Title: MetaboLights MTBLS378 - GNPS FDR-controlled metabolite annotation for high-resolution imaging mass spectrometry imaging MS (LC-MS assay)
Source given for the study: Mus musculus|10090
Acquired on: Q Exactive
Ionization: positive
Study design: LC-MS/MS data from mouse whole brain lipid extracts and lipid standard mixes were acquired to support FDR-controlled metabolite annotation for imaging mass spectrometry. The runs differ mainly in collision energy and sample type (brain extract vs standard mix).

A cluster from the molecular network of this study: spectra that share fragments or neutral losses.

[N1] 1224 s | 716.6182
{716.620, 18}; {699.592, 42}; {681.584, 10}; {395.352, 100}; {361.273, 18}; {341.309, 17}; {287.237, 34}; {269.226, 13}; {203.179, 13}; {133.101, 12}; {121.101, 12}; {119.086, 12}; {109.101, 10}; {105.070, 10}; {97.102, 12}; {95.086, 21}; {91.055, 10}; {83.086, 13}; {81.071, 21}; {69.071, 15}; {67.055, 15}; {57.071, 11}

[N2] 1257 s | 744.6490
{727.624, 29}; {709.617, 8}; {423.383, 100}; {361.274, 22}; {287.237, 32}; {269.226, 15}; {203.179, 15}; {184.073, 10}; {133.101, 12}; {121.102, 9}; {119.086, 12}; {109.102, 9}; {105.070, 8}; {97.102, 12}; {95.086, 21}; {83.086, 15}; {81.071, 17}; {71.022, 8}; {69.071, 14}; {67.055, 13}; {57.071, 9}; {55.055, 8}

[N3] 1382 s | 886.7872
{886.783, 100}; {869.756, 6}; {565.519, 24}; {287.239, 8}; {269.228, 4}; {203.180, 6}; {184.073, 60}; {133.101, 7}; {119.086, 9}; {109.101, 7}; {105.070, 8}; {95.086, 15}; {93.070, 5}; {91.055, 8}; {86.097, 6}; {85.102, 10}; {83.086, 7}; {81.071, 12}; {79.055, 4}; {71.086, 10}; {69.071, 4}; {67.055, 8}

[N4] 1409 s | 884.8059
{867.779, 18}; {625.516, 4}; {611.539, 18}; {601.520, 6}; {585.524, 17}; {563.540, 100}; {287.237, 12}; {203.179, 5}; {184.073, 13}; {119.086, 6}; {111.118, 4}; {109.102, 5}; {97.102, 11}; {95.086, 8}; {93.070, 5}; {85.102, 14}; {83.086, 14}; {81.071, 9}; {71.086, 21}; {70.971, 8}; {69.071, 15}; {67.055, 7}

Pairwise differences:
N2 = N1 +C2H4 (28.031)
N3 = N2 +C9H18O (142.138)
N4 = N2 +C10H20 (140.157)

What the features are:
N1: Fragments are those of a diacylglycerol. Mass fits DG 20:4_22:1, C45H78O5, as [M+NH4]+.
N2: Head-group and chain ions give diacylglycerol: DG 20:4_24:1, C47H82O5, [M+NH4]+. Chain lengths come from the fragments; sn-positions and double-bond positions are open.
N3: Lipid: TG 53:4 (C56H100O6, [M+NH4]+).
N4: Tentative composition C57H106NO5+.
